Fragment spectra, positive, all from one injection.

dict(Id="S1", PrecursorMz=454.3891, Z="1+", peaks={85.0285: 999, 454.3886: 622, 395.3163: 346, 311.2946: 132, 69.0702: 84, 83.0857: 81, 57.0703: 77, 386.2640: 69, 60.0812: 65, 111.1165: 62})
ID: acylcarnitine; CAR 20:1; C27H51NO4; [M+H]+. Elutes at 453 s.

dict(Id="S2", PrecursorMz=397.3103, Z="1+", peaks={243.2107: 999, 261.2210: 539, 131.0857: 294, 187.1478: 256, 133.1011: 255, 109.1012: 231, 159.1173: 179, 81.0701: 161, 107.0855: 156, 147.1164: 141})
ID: Composition C27H41O2+; not identified further. Elutes at 454 s.

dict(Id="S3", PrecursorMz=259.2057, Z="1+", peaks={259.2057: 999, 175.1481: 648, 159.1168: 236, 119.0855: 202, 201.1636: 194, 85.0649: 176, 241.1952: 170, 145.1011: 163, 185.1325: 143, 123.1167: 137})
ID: Composition C18H27O+; not identified further. Elutes at 455 s.

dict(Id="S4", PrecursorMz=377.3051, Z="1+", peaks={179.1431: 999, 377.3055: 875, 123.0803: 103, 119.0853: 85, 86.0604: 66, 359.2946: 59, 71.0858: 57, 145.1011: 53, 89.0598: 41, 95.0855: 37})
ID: Composition C24H41O3+; not identified further. Class: Fatty Acyls. Elutes at 458 s.

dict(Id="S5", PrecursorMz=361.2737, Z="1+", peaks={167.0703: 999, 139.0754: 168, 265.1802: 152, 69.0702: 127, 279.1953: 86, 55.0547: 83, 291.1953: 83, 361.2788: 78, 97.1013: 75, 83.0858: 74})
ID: Composition C23H37O3+; not identified further. Elutes at 466 s.

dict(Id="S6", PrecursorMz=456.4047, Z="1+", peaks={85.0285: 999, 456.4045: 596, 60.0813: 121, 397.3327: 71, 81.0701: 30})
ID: Fragments are those of a acylcarnitine. Mass fits CAR 20:0, C27H53NO4, as [M+H]+. The spectrum gives chain length, not branching or attachment site. Elutes at 468 s.

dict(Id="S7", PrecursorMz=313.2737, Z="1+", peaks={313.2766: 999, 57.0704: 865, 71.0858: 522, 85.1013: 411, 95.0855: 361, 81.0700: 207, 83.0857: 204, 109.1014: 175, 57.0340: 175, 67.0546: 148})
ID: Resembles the [M+H-H2O]+ spectrum of MG 12:0 (m/z 257.2111); the precursor differs by +C4H8. 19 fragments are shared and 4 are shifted. That gives C19H37O3+. Suggests C4H8 more (longer chain). Elutes at 468 s.

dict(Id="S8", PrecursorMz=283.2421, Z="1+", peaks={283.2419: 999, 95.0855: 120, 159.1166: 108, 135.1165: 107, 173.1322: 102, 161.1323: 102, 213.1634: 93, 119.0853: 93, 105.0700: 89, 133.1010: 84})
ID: Composition C21H31+; not identified further. Elutes at 469 s.
Ranked candidates for C21H34O2 [M+H-2H2O]+: C=CC1CCC2C3C(O)CC4CC(O)CCC4(C)C3CCC12C, p=0.16; C=CC1CCC2C3CCC4CC(O)CCC4(C)C3CC(O)C12C, p=0.09; none of these, p=0.75

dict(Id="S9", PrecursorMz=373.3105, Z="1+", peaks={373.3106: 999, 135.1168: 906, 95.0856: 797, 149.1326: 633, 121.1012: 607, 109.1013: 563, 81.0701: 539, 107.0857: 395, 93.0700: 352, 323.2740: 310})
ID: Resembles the [M+H-H2O]+ spectrum of Lithocholic acid (CC(CCC(=O)O)C1CCC2C3CCC4CC(O)CCC4(C)C3CCC12C, m/z 359.2945); the precursor differs by +CH2. (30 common, 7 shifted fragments) That gives C25H41O2+. Suggests one more CH2 (methylated form or homolog). The formula is firmer than the structure. Elutes at 480 s.

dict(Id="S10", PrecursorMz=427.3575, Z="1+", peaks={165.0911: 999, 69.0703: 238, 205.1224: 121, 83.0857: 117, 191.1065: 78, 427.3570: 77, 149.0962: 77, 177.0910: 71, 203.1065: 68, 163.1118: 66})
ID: Composition C29H47O2+; not identified further. Elutes at 488 s.

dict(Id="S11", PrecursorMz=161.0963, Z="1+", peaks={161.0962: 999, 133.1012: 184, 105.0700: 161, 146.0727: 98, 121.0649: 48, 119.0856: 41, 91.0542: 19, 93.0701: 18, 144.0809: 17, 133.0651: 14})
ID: Composition C11H13O+; not identified further. Elutes at 489 s.
Ranked candidates: 2,8-dimethyl-3,4-dihydro-2H-chromen-4-ol, Cc1cccc2c1OC(C)CC2O as [M+H-H2O]+, p=0.04; 2,6-dimethyl-2H-chromene, Cc1ccc2c(c1)C=CC(C)O2 as [M+H]+, p=0.03; 2,7-dimethyl-2H-chromene, Cc1ccc2c(c1)OC(C)C=C2 as [M+H]+, p=0.03; Cc1ccc2c(c1)C(O)C(C)CO2 as [M+H-H2O]+ (in silico), p=0.03; none of these, p=0.87

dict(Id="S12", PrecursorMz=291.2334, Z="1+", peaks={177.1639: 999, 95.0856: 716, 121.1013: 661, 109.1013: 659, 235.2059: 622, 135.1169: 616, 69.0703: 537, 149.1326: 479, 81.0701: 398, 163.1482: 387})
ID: Composition C19H31O2+; not identified further. Elutes at 490 s.

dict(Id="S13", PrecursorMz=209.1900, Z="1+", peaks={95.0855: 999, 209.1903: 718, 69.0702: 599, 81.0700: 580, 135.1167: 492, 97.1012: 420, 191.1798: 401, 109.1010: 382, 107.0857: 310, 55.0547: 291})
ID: Composition C14H25O+; not identified further. Elutes at 494 s.

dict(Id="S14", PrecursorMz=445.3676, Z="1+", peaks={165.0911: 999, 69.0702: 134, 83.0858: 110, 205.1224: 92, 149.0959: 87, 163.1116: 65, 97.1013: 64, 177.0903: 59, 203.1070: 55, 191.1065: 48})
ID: Composition C29H49O3+; not identified further. Elutes at 495 s.

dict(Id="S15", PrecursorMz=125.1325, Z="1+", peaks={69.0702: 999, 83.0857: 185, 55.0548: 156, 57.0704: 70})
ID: Composition C9H17+; not identified further. Elutes at 501 s.

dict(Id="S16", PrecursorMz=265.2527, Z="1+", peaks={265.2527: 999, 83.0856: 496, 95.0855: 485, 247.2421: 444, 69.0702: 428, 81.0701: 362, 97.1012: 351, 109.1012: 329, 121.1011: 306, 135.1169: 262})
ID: [M+H-H2O]+ of FA 18:1, C18H34O2; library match, given at the level the spectrum supports. Elutes at 504 s.

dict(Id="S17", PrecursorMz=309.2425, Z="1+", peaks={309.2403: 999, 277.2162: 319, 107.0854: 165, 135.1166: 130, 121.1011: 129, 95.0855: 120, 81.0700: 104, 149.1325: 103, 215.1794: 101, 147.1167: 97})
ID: Unassigned. Elutes at 505 s.

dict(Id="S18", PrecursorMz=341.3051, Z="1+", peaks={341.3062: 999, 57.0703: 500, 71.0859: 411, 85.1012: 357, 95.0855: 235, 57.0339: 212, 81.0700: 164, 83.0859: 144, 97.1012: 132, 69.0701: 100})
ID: Composition C21H41O3+; not identified further. Class: Glycerolipids. Elutes at 510 s.

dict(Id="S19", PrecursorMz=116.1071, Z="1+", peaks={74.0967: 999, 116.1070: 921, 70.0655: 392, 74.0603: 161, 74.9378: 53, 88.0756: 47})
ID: Composition C6H14NO+; not identified further. Elutes at 525 s.

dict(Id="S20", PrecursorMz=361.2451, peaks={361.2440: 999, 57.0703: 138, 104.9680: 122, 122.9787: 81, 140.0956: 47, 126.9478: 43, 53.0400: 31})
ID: No confident match or formula. Elutes at 525 s.

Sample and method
Source given for the study: environmental samples
MS platform: Q Exactive
Method: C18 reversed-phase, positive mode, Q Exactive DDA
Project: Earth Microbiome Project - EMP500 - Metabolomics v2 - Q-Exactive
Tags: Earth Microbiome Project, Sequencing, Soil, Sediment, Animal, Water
